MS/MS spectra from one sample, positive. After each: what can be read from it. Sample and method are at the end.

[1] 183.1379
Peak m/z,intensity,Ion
81.070,5,C6H9+
85.065,4,
95.086,33,C7H11+ (C4H8O2 lost)
109.065,8,C7H9O+ (C4H10O lost)
109.102,4,C8H13+ (C3H6O2 lost)
113.964,21,
119.086,8,C9H11+ (C2H8O2 lost)
121.101,4,
123.081,100,
123.117,5,C9H15+ (C2H4O2 lost)
127.075,6,C7H11O2+ (C4H8 lost)
131.974,7,
137.096,15,
141.959,4,
147.080,3,
159.969,3,
165.091,6,
183.138,80,C11H19O2+ precursor
Best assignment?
Composition C11H19O2+; not identified further. Estimated probability 1.00. RT = 6.4 min

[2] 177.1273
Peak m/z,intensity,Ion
91.055,10,C7H7+ (C5H10O lost)
93.070,21,C7H9+ (C5H8O lost)
105.070,11,C8H9+ (C4H8O lost)
107.086,42,C8H11+ (C4H6O lost)
117.070,8,C9H9+ (C3H8O lost)
119.086,81,C9H11+ (C3H6O lost)
121.065,6,C8H9O+ (C4H8 lost)
121.101,48,
131.086,20,C10H11+ (C2H6O lost)
135.081,16,C9H11O+ (C3H6 lost)
135.117,51,C10H15+ (C2H2O lost)
144.093,16,C11H12+•
149.012,13,
149.096,21,C10H13O+ (C2H4 lost)
149.132,28,C11H17+ (CO lost)
159.081,15,
159.117,100,C12H15+ (H2O lost)
177.127,88,C12H17O+ precursor
What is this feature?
Composition C12H17O+; not identified further. Estimated probability 1.00. RT = 6.6 min

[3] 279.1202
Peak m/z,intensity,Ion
80.948,7,
87.045,7,C4H7O2+
97.065,3,C6H9O+
109.065,3,C7H9O+
111.044,3,C6H7O2+
121.101,3,
123.081,9,
125.060,3,C7H9O2+
139.076,4,C8H11O2+
149.023,7,C8H5O3+
159.117,3,C12H15+
205.084,4,C10H14NaO3+ (C3H6O2 lost)
219.057,8,
219.099,67,C11H16NaO3+ (C2H4O2 lost)
221.115,47,C11H18NaO3+ (C2H2O2 lost)
261.112,3,
261.148,5,
279.121,100,C13H20NaO5+ precursor
What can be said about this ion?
Composition C13H20NaO5+; not identified further. Another ion of the same compound would help confirm this. Estimated probability 0.98. RT = 5.8 min

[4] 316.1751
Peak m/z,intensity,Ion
107.086,6,C8H11+
111.081,13,C7H11O+
113.060,5,C6H9O2+
115.076,5,C6H11O2+
123.081,100,
129.091,9,C7H13O2+
153.091,6,C9H13O2+
157.086,6,C8H13O3+
175.112,7,C12H15O+
193.122,7,C12H17O2+
195.102,5,C11H15O3+
201.076,8,C9H13O5+
221.117,6,C13H17O3+ (C2H9NO3 lost)
223.096,6,C12H15O4+ (C3H11NO2 lost)
239.128,9,C13H19O4+ (C2H7NO2 lost)
253.143,10,C14H21O4+ (CH5NO2 lost)
281.138,42,C15H21O5+ (H2O + NH3 lost)
299.149,6,C15H23O6+ (NH3 lost)
Identity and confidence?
C15H26NO6+; most likely C15H22O6 as [M+NH4]+. No structure assigned. Estimated probability 0.99. RT = 6.2 min

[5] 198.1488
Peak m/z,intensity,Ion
81.070,19,C6H9+
93.070,29,C7H9+
95.086,21,C7H11+
97.065,26,C6H9O+
107.086,36,C8H11+ (C3H9NO2 lost)
112.048,16,
124.120,16,
135.117,100,C10H15+ (CH5NO2 lost)
138.099,26,
140.079,18,
152.115,24,
152.143,82,C10H18N+ (CH2O2 lost)
153.127,39,C10H17O+ (CH3NO lost)
170.126,54,
170.154,19,C10H20NO+ (CO lost)
180.110,32,
180.138,20,
198.149,99,C11H20NO2+ precursor
Best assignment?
Composition C11H20NO2+; not identified further. Estimated probability 1.00. RT = 5.7 min.
Candidates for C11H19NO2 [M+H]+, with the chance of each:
azacyclododecane-2,12-dione, O=C1CCCCCCCCCC(=O)N1 (0.11)
not listed (0.89)

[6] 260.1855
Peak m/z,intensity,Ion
95.086,57,C7H11+
97.065,74,C6H9O+
99.044,50,C5H7O2+
109.065,31,C7H9O+
109.101,31,C8H13+
113.060,100,C6H9O2+
123.081,31,
127.075,46,C7H11O2+
137.096,40,
139.075,18,C8H11O2+
155.107,50,C9H15O2+
169.086,22,
183.102,30,C10H15O3+ (C3H11NO lost)
185.081,30,
197.117,24,C11H17O3+ (C2H9NO lost)
207.138,27,C13H19O2+ (2 H2O + NH3 lost)
225.148,61,C13H21O3+ (H2O + NH3 lost)
243.123,41,
Best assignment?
C13H26NO4+; most likely C13H22O4 as [M+NH4]+. No structure assigned. Estimated probability 0.98. RT = 5.8 min

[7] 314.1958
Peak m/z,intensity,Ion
86.097,18,
109.065,79,C7H9O+
111.044,100,C6H7O2+
123.081,47,
127.075,21,C7H11O2+
141.091,17,C8H13O2+
167.107,50,C10H15O2+
169.086,53,C9H13O3+
179.107,22,C11H15O2+
191.107,18,
209.118,20,C12H17O3+
219.102,33,C13H15O3+ (C3H13NO2 lost)
237.112,51,C13H17O4+ (C3H11NO lost)
255.122,86,
261.149,17,C16H21O3+ (2 H2O + NH3 lost)
279.159,33,C16H23O4+ (H2O + NH3 lost)
297.134,31,
314.199,26,C16H28NO5+ precursor
Best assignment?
C16H28NO5+; most likely C16H24O5 as [M+NH4]+. No structure assigned. Estimated probability 0.91. RT = 6.6 min

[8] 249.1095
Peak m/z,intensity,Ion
81.070,4,C6H9+
95.086,4,C7H11+
109.065,6,C7H9O+
111.081,7,C7H11O+
121.102,4,
123.080,5,
137.096,7,
151.036,4,C6H8NaO3+ (C6H10O lost)
151.076,4,C9H11O2+ (C3H7NaO2 lost)
161.094,17,C9H14NaO+ (C3H4O3 lost)
189.090,6,
189.127,4,
191.068,85,C9H12NaO3+ (C3H6O lost)
191.104,5,C10H16NaO2+ (C2H2O2 lost)
203.105,12,C11H16NaO2+ (CH2O2 lost)
231.101,11,C12H16NaO3+ (H2O lost)
231.137,5,
249.110,100,C12H18NaO4+ precursor
Which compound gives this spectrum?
C12H18NaO4+; most likely C12H18O4 as [M+Na]+. No structure assigned. Estimated probability 0.94. RT = 6.4 min

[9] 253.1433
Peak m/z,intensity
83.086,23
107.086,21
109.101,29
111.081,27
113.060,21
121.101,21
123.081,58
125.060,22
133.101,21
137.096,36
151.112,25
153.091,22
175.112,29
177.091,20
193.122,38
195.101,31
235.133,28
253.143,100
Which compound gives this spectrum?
No annotation. RT = 6.5 min

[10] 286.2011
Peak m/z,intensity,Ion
99.045,29,C5H7O2+
101.060,62,C5H9O2+
109.065,38,C7H9O+
111.044,57,C6H7O2+
111.081,31,C7H11O+
113.060,100,C6H9O2+
121.101,40,
123.081,91,
149.096,30,C10H13O+
151.075,24,C9H11O2+
163.112,36,
167.107,41,C10H15O2+
169.122,34,C10H17O2+
191.107,27,C12H15O2+ (C3H13NO2 lost)
209.117,89,C12H17O3+ (C3H11NO lost)
251.128,29,
251.164,25,C15H23O3+ (H2O + NH3 lost)
269.136,28,
What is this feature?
C15H28NO4+; most likely C15H24O4 as [M+NH4]+. No structure assigned. Estimated probability 0.99. RT = 6.3 min

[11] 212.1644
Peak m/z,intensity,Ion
81.070,26,C6H9+
83.086,33,C6H11+
88.953,9,
93.070,26,C7H9+
95.086,12,C7H11+
97.065,13,C6H9O+
107.086,22,C8H11+
109.102,8,C8H13+
111.081,13,C7H11O+
121.101,16,
149.132,63,C11H17+ (CH5NO2 lost)
152.115,10,
159.117,11,C12H15+ (2 H2O + NH3 lost)
166.159,89,C11H20N+ (CH2O2 lost)
167.143,19,C11H19O+ (CH3NO lost)
184.170,14,C11H22NO+ (CO lost)
194.154,15,C12H20NO+ (H2O lost)
212.164,100,C12H22NO2+ precursor
Annotation?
Composition C12H22NO2+; not identified further. Estimated probability 1.00. RT = 6.5 min

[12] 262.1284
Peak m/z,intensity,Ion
83.086,6,C6H11+
91.039,5,C3H7O3+
97.065,89,C6H9O+
101.060,5,C5H9O2+
115.076,38,C6H11O2+
121.101,5,
123.117,6,C9H15+
125.060,75,C7H9O2+
127.076,6,C7H11O2+
143.070,100,C7H11O3+
167.107,4,
181.122,12,
181.158,7,
185.081,55,C9H13O4+ (C2H7NO2 lost)
203.091,14,C9H15O5+ (C2H5NO lost)
209.117,6,
227.128,6,
245.102,46,C11H17O6+ (NH3 lost)
Annotation?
C11H20NO6+; most likely C11H16O6 as [M+NH4]+. No structure assigned. Estimated probability 0.99. RT = 5.6 min

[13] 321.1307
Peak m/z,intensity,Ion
97.065,6,C6H9O+
111.005,5,C3H4NaO3+
113.060,6,C6H9O2+
114.064,3,
123.081,4,
173.094,19,C10H14NaO+
215.128,9,C11H19O4+
243.099,5,
261.110,100,C13H18NaO4+ (C2H4O2 lost)
321.130,84,C15H22NaO6+ precursor
What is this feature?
C15H22NaO6+; most likely C15H22O6 as [M+Na]+. No structure assigned. Estimated probability 0.99. RT = 5.9 min

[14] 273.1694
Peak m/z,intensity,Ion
93.070,13,C7H9+
95.086,26,C7H11+
97.065,36,C6H9O+
99.045,18,C5H7O2+
101.060,11,C5H9O2+
107.086,13,C8H11+
109.102,23,C8H13+
111.081,10,C7H11O+
121.101,18,
123.081,100,
135.117,40,C10H15+
137.096,32,
139.075,10,C8H11O2+
153.127,25,C10H17O+
155.107,13,C9H15O2+
197.117,24,C11H17O3+ (C3H8O2 lost)
217.143,27,C11H21O4+ (C3H4O lost)
273.169,30,C14H25O5+ precursor
Which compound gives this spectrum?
Composition C14H25O5+; not identified further. Estimated probability 0.91. RT = 6.4 min

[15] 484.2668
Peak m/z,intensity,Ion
86.097,18,C5H12N+
104.107,80,C5H14NO+
125.000,7,C2H6O4P+
184.073,100,C5H15NO4P+
466.256,9,
484.267,22,C21H43NO9P+ precursor
What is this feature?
C21H43NO9P+; most likely C21H42NO9P as [M+H]+. No structure assigned. Estimated probability 0.97. RT = 6.5 min

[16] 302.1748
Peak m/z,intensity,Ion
97.065,7,C6H9O+
107.049,8,C7H7O+
109.065,5,C7H9O+
113.060,9,C6H9O2+
123.081,21,
125.060,9,C7H9O2+
135.081,100,C9H11O+
137.096,4,
165.091,4,
167.070,19,C9H11O3+
169.086,10,C9H13O3+
179.107,8,C11H15O2+
185.081,5,
209.117,23,C12H17O3+ (C6H7N lost)
225.112,7,
267.137,8,
267.160,10,
302.175,60,C18H24NO3+ precursor
Annotation?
C18H24NO3+; most likely C18H20O3 as [M+NH4]+. No structure assigned. Estimated probability 0.99. RT = 5.9 min

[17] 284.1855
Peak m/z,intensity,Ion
97.065,32,C6H9O+
101.060,34,C5H9O2+
109.065,87,C7H9O+
111.044,79,C6H7O2+
113.060,32,C6H9O2+
121.065,62,C8H9O+
121.101,34,
123.081,47,
167.107,56,C10H15O2+
181.086,33,C10H13O3+
187.149,21,C14H19+ (CH7NO4 lost)
203.143,30,C14H19O+ (CH7NO3 lost)
207.102,22,C12H15O3+ (C3H11NO lost)
231.138,26,C15H19O2+ (2 H2O + NH3 lost)
239.128,46,C13H19O4+ (C2H7N lost)
249.148,100,C15H21O3+ (H2O + NH3 lost)
261.065,21,
284.187,49,C15H26NO4+ precursor
Annotation?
C15H26NO4+; most likely C15H22O4 as [M+NH4]+. No structure assigned. Estimated probability 0.98. RT = 5.9 min

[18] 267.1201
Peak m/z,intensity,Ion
97.065,8,C6H9O+
109.065,7,C7H9O+
111.006,18,C3H4NaO3+
113.060,21,C6H9O2+
119.086,7,C9H11+
123.081,25,
135.080,9,C9H11O+
139.075,7,C8H11O2+
163.112,10,C11H15O+
179.105,11,C9H16NaO2+ (C3H4O3 lost)
189.127,10,
191.107,8,C12H15O2+ (H5NaO3 lost)
207.099,50,C10H16NaO3+ (C2H4O2 lost)
207.138,7,
209.117,36,C12H17O3+ (H3NaO2 lost)
249.112,20,
249.148,9,
267.121,100,C12H20NaO5+ precursor
Which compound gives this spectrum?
Composition C12H20NaO5+; not identified further. Another ion of the same compound would help confirm this. Estimated probability 0.98. RT = 5.8 min

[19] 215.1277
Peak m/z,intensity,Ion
83.050,18,C5H7O+
91.055,17,C7H7+
95.086,25,C7H11+
97.065,81,C6H9O+
99.044,22,C5H7O2+
107.086,17,C8H11+
109.102,34,C8H13+
111.044,30,C6H7O2+
123.081,17,
123.117,19,C9H15+ (C2H4O4 lost)
133.101,100,C10H13+ (CH6O4 lost)
137.096,21,
151.112,72,C10H15O+ (CH2O2 + H2O lost)
161.096,18,C11H13O+ (3 H2O lost)
169.122,62,C10H17O2+ (CH2O2 lost)
179.107,50,C11H15O2+ (2 H2O lost)
197.117,31,C11H17O3+ (H2O lost)
215.128,83,C11H19O4+ precursor
What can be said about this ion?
C11H19O4+; most likely C11H18O4 as [M+H]+. No structure assigned. Estimated probability 0.81. RT = 5.9 min

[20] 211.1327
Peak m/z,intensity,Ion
85.065,24,C5H9O+
95.086,8,C7H11+
107.086,24,C8H11+
109.065,48,C7H9O+
109.101,15,C8H13+
113.060,36,C6H9O2+ (C6H10O lost)
119.086,14,
123.081,13,
123.117,17,C9H15+ (C3H4O3 lost)
133.101,8,C10H13+ (C2H6O3 lost)
135.080,100,C9H11O+ (C3H8O2 lost)
147.117,24,
151.112,72,C10H15O+ (C2H4O2 lost)
153.091,9,C9H13O2+ (C3H6O lost)
165.127,10,C11H17O+ (CH2O2 lost)
175.112,22,C12H15O+ (2 H2O lost)
193.122,25,C12H17O2+ (H2O lost)
211.133,9,C12H19O3+ precursor
Annotation?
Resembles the [M+H-H2O]+ spectrum of 3-hydroxy-4-decenoic acid (CCCCCC=CC(O)CC(=O)O, m/z 169.1223); the precursor differs by +C2H2O. That gives C12H19O3+. The scaffold is a hypothesis. RT = 6.3 min

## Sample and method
Instrument: Q Exactive
Method: positive mode
Run type: blank
Project: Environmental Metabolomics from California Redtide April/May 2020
